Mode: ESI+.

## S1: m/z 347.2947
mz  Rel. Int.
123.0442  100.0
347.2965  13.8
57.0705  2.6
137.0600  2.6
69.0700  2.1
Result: Tentative composition C23H39O2+. Confidence 0.51. Retention 7.1 min.
Annotated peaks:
  123.0442: C7H7O2+
  347.2965: C23H39O2+ precursor

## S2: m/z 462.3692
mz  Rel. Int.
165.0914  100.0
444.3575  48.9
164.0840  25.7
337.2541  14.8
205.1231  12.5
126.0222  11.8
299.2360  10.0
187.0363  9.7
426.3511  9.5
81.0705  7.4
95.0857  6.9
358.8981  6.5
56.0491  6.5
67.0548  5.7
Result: Level 4: C27H47N3O3 | [M+H]+. Retention 7.8 min.
Annotated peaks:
  56.0491: C3H6N+
  67.0548: C5H7+
  81.0705: C6H9+
  95.0857: C7H11+
  164.0840: C10H12O2+•
  165.0914: C10H13O2+
  205.1231: C13H17O2+
  337.2541: C24H33O+
  444.3575: C27H46N3O2+

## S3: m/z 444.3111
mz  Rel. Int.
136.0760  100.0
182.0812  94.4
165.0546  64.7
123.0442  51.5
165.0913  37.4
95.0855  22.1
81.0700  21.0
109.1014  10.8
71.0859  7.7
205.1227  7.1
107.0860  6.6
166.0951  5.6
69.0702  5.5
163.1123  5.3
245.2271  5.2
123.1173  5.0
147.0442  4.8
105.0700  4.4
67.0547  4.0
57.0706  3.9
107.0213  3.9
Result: Lipid FA 18:2 amide of tyrosine (C27H41NO4, [M+H]+), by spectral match. Belongs to N-acyl amide. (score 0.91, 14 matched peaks). Retention 7.1 min.
Annotated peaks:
  67.0547: C5H7+
  69.0702: C5H9+
  81.0700: C6H9+
  95.0855: C7H11+
  107.0860: C8H11+
  109.1014: C8H13+
  123.0442: C7H7O2+
  123.1173: C9H15+
  136.0760: C8H10NO+
  147.0442: C9H7O2+
  165.0546: C9H9O3+
  165.0913: C10H13O2+
  182.0812: C9H12NO3+

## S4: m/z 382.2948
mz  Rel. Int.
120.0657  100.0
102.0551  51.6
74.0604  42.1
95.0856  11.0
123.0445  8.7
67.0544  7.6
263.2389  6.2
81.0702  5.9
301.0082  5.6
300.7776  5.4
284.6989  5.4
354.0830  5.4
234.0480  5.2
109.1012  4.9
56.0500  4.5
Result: Ion formula C22H40NO4+; adduct and structure open. Confidence 1.00. Retention 6.9 min.
Annotated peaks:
  56.0500: C3H6N+
  67.0544: C5H7+
  74.0604: C3H8NO+
  81.0702: C6H9+
  95.0856: C7H11+
  102.0551: C4H8NO2+
  109.1012: C8H13+
  120.0657: C4H10NO3+
  123.0445: C7H7O2+

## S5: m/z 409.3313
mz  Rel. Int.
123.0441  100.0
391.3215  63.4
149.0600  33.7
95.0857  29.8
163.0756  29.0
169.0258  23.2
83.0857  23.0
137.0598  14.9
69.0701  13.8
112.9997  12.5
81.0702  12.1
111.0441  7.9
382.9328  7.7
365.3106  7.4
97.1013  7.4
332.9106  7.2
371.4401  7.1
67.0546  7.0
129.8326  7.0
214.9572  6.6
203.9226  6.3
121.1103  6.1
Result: Ion C25H45O4+, likely [M+H]+ of C25H44O4; structure open. Class: Fatty Acyls. Confidence 0.96. Retention 6.8 min.
Annotated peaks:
  67.0546: C5H7+
  69.0701: C5H9+
  81.0702: C6H9+
  83.0857: C6H11+
  95.0857: C7H11+
  97.1013: C7H13+
  111.0441: C6H7O2+
  123.0441: C7H7O2+
  137.0598: C8H9O2+
  149.0600: C9H9O2+
  163.0756: C10H11O2+
  391.3215: C25H43O3+

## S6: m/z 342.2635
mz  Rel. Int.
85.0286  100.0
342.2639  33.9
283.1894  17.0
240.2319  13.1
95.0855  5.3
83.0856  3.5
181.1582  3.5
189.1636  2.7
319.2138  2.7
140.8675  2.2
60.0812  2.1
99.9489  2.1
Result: acylcarnitine; CAR 12:1; C19H35NO4; [M+H]+. The chain is known only by its carbons and double bonds. Retention 4.9 min.
Annotated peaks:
  85.0286: C4H5O2+
  95.0855: C7H11+
  240.2319: C15H30NO+
  342.2639: C19H36NO4+ precursor

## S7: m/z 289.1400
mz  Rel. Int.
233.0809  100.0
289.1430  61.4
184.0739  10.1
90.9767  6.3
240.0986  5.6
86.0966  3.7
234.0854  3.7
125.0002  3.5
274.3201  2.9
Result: Not annotated. Retention 6.1 min.

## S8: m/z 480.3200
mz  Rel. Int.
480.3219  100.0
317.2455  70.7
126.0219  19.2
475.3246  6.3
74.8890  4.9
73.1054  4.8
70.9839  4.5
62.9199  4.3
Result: Not annotated. Retention 7.2 min.

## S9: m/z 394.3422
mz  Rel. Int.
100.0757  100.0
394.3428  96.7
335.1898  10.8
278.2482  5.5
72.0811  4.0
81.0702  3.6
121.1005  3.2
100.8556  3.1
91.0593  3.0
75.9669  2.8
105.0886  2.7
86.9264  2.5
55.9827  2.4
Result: Ion C23H44N3O2+, likely [M+H]+ of C23H43N3O2; structure open. Confidence 0.95. Retention 4.8 min.
Annotated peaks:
  100.0757: C5H10NO+
  278.2482: C18H32NO+
  394.3428: C23H44N3O2+ precursor
Candidates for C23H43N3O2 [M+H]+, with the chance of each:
  CCCCCC=CCC=CCCCC(=O)NCCCCNCCCNC(C)=O (in silico) 15%
  none of these 85%

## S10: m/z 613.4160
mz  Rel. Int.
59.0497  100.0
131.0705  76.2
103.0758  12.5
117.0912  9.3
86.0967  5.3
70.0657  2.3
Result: Ion formula C30H61O12+; adduct and structure open. Another ion of the same compound would help confirm this. Confidence 0.96. Retention 5.2 min.
Annotated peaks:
  59.0497: C3H7O+
  103.0758: C5H11O2+
  117.0912: C6H13O2+
  131.0705: C6H11O3+

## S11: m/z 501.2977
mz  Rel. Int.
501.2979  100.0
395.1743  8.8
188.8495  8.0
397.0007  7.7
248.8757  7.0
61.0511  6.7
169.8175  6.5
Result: No annotation. Retention 7.8 min.

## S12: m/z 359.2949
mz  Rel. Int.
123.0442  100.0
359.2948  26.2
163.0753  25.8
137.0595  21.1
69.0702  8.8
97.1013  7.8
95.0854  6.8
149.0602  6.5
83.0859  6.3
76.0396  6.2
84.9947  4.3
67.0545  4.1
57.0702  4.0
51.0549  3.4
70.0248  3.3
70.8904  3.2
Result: Precursor ion composition C24H39O2+; no structure assigned. Retention 7.2 min.
Annotated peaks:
  57.0702: C4H9+
  67.0545: C5H7+
  69.0702: C5H9+
  83.0859: C6H11+
  95.0854: C7H11+
  97.1013: C7H13+
  123.0442: C7H7O2+
  137.0595: C8H9O2+
  149.0602: C9H9O2+
  163.0753: C10H11O2+
  359.2948: C24H39O2+ precursor

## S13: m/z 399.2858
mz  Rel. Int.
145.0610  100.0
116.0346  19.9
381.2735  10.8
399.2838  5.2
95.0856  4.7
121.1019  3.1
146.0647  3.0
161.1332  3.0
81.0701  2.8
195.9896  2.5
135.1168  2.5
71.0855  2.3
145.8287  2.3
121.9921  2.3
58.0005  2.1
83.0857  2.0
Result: Ion formula C21H39N2O5+; adduct and structure open. Class: Carboxylic acids and derivatives. Confidence 0.92. Retention 6.0 min.
Annotated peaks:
  95.0856: C7H11+
  116.0346: C4H6NO3+
  145.0610: C5H9N2O3+
  381.2735: C21H37N2O4+
  399.2838: C21H39N2O5+ precursor

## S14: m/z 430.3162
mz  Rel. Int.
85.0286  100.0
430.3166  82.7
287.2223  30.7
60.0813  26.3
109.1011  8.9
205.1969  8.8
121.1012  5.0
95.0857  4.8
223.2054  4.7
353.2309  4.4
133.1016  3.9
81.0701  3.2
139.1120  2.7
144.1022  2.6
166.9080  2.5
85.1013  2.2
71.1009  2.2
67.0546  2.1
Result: Level 3: CAR 16:1;O2 | C23H43NO6 | [M+H]+. Retention 4.9 min.
Annotated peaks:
  60.0813: C3H10N+
  85.0286: C4H5O2+
  95.0857: C7H11+
  109.1011: C8H13+
  121.1012: C9H13+
  223.2054: C15H27O+
  287.2223: C16H31O4+
  430.3166: C23H44NO6+ precursor

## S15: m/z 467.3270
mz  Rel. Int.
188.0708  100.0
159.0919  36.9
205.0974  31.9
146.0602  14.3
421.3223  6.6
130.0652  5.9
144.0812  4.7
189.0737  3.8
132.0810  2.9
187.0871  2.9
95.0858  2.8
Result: Ion C29H43N2O3+, likely [M+H]+ of C29H42N2O3; structure open. Class: Carboxylic acids and derivatives. Confidence 0.97. Retention 7.6 min.
Annotated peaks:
  130.0652: C9H8N+
  144.0812: C10H10N+
  146.0602: C9H8NO+
  159.0919: C10H11N2+
  188.0708: C11H10NO2+
  205.0974: C11H13N2O2+
  421.3223: C28H41N2O+

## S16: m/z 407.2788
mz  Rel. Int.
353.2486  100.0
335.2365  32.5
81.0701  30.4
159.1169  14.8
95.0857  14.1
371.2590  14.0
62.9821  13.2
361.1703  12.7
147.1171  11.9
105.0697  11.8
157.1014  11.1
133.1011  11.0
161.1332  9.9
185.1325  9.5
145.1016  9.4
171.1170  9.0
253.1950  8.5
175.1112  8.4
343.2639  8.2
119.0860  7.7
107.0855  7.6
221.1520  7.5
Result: Ion C24H39O5+, likely [M+H]+ of C24H38O5; structure open. Class: Steroids and steroid derivatives. Confidence 0.82. Retention 4.9 min.
Annotated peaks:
  81.0701: C6H9+
  95.0857: C7H11+
  105.0697: C8H9+
  107.0855: C8H11+
  119.0860: C9H11+
  133.1011: C10H13+
  145.1016: C11H13+
  147.1171: C11H15+
  157.1014: C12H13+
  159.1169: C12H15+
  161.1332: C12H17+
  171.1170: C13H15+
  175.1112: C12H15O+
  185.1325: C14H17+
  335.2365: C24H31O+
  343.2639: C23H35O2+
  353.2486: C24H33O2+
  371.2590: C24H35O3+
Candidates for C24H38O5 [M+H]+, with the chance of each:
  3alpha,6beta,7beta-Trihydroxy-5beta-chol-22-en-24-oic Acid, CC(C=CC(=O)O)C1CCC2C3C(O)C(O)C4CC(O)CCC4(C)C3CCC12C 7%
  CC(CCC(=O)O)C1CCC2C3C(=CC(O)C12C)C1(C)CCC(O)CC1CC3O 4%
  none of these 89%

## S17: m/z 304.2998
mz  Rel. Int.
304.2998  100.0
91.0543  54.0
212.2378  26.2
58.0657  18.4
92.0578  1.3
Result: Ion formula C21H38N+; adduct and structure open. Class: Benzene and substituted derivatives. Confidence 1.00. Retention 6.0 min.
Annotated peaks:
  58.0657: C3H8N+
  91.0543: C7H7+
  212.2378: C14H30N+
  304.2998: C21H38N+ precursor

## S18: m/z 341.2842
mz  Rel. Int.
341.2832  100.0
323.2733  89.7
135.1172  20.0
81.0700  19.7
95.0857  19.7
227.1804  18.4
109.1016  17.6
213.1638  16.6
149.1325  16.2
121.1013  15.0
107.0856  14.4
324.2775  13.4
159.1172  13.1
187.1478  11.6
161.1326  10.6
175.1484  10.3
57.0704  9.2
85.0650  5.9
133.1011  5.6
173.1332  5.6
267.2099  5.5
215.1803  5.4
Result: Ion formula C24H37O+; adduct and structure open. Class: Steroids and steroid derivatives. Confidence 1.00. Retention 6.7 min.
Annotated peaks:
  57.0704: C4H9+
  81.0700: C6H9+
  85.0650: C5H9O+
  95.0857: C7H11+
  107.0856: C8H11+
  109.1016: C8H13+
  121.1013: C9H13+
  133.1011: C10H13+
  135.1172: C10H15+
  149.1325: C11H17+
  159.1172: C12H15+
  161.1326: C12H17+
  173.1332: C13H17+
  175.1484: C13H19+
  187.1478: C14H19+
  213.1638: C16H21+
  215.1803: C16H23+
  227.1804: C17H23+
  267.2099: C20H27+
  323.2733: C24H35+
  341.2832: C24H37O+ precursor
Candidates, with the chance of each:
  CC(CCC=O)C1CCC2C3CCC4CC(O)CCC4(C)C3=CCC12C as [M+H-H2O]+ 4%
  CC(=O)CCCC1CCC2C3CC=C4CC(O)CCC4(C)C3CCC12C as [M+H-H2O]+ 3%
  Lithocholic acid, CC(CCC(=O)O)C1CCC2C3CCC4CC(O)CCC4(C)C3CCC12C as [M+H-2H2O]+ 3%
  none of these 90%

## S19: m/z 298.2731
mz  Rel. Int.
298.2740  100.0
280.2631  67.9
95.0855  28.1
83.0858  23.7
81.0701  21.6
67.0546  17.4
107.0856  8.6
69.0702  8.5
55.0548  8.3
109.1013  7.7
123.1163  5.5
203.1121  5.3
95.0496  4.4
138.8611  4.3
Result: Ion formula C18H36NO2+; adduct and structure open. Confidence 0.99. Retention 4.9 min.
Annotated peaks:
  55.0548: C4H7+
  67.0546: C5H7+
  69.0702: C5H9+
  81.0701: C6H9+
  83.0858: C6H11+
  95.0496: C6H7O+
  95.0855: C7H11+
  107.0856: C8H11+
  109.1013: C8H13+
  123.1163: C9H15+
  280.2631: C18H34NO+
  298.2740: C18H36NO2+ precursor
Candidates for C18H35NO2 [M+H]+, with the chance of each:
  18-aminooctadec-9-enoic acid, NCCCCCCCCC=CCCCCCCCC(=O)O 9%
  Lepadin D, CCCC(O)CCCCC1CCCC2NC(C)C(O)CC12 5%
  5-(methylaminomethyl)hexadec-9-enoic acid, CCCCCCC=CCCCC(CCCC(=O)O)CNC 3%
  CC(=O)C(C)CCCCCCCCC1CCC(O)C(C)N1 3%
  none of these 80%

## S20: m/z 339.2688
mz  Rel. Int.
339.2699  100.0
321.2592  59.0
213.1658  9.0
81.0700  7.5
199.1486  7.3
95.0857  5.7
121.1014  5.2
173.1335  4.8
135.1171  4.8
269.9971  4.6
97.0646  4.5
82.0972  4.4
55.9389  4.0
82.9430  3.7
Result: Tentative composition C24H35O+. Confidence 0.70. Retention 5.6 min.
Annotated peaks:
  81.0700: C6H9+
  95.0857: C7H11+
  97.0646: C6H9O+
  121.1014: C9H13+
  135.1171: C10H15+
  173.1335: C13H17+
  199.1486: C15H19+
  321.2592: C24H33+
  339.2699: C24H35O+ precursor

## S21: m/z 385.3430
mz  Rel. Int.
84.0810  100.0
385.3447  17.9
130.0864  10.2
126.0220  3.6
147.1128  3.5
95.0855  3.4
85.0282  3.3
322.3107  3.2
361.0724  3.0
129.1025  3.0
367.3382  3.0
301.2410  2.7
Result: Ion C22H45N2O3+, likely [M+H]+ of C22H44N2O3; structure open. Class: Carboxylic acids and derivatives. Confidence 0.98. Retention 6.1 min.
Annotated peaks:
  84.0810: C5H10N+
  130.0864: C6H12NO2+
  385.3447: C22H45N2O3+ precursor
Candidates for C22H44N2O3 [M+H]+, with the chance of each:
  2-amino-6-(hexadecanoylamino)hexanoic acid, CCCCCCCCCCCCCCCC(=O)NCCCCC(N)C(=O)O 18%
  Lys-C16:0, CCCCCCCCCCCCCCCC(=O)NC(CCCCN)C(=O)O 12%
  none of these 70%

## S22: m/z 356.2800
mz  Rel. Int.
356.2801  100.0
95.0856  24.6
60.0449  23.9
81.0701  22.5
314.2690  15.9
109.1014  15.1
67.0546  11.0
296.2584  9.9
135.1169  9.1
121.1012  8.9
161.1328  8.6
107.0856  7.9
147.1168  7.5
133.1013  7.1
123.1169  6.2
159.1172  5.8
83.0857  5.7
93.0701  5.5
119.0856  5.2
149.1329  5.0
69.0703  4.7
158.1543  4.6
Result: Ion formula C20H38NO4+; adduct and structure open. Confidence 1.00. Retention 5.3 min.
Annotated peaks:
  60.0449: C2H6NO+
  67.0546: C5H7+
  69.0703: C5H9+
  81.0701: C6H9+
  83.0857: C6H11+
  93.0701: C7H9+
  95.0856: C7H11+
  107.0856: C8H11+
  109.1014: C8H13+
  119.0856: C9H11+
  121.1012: C9H13+
  123.1169: C9H15+
  133.1013: C10H13+
  135.1169: C10H15+
  147.1168: C11H15+
  149.1329: C11H17+
  158.1543: C9H20NO+
  159.1172: C12H15+
  161.1328: C12H17+
  296.2584: C18H34NO2+
  314.2690: C18H36NO3+
  356.2801: C20H38NO4+ precursor

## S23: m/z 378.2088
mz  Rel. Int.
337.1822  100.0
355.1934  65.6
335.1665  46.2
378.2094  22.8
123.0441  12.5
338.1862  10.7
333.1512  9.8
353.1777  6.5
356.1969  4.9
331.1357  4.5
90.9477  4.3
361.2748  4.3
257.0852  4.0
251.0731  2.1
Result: No annotation. Retention 6.9 min.

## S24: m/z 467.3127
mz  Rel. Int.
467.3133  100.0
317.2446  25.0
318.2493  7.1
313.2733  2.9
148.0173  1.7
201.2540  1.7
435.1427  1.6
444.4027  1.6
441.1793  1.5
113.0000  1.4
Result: Unknown. Retention 6.9 min.

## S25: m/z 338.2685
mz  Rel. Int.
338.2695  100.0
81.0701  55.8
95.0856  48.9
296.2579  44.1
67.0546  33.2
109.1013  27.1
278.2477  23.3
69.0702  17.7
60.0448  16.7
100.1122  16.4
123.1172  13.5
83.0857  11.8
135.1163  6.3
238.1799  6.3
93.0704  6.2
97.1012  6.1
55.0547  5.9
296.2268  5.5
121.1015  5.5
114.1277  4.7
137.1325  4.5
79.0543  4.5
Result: Ion formula C20H36NO3+; adduct and structure open. Confidence 1.00. Retention 6.8 min.
Annotated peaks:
  55.0547: C4H7+
  60.0448: C2H6NO+
  67.0546: C5H7+
  69.0702: C5H9+
  79.0543: C6H7+
  81.0701: C6H9+
  83.0857: C6H11+
  93.0704: C7H9+
  95.0856: C7H11+
  97.1012: C7H13+
  100.1122: C6H14N+
  109.1013: C8H13+
  114.1277: C7H16N+
  121.1015: C9H13+
  123.1172: C9H15+
  135.1163: C10H15+
  137.1325: C10H17+
  238.1799: C14H24NO2+
  278.2477: C18H32NO+
  296.2579: C18H34NO2+
  338.2695: C20H36NO3+ precursor

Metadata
Organism or sample type: Mus musculus
Mass spectrometer: Q Exactive
Preparation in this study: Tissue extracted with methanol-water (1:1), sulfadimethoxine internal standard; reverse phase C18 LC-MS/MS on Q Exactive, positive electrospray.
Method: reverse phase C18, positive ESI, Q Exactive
Extract: methanol-water (1:1)
Study: ABX 3D Mouse Plates 1-16
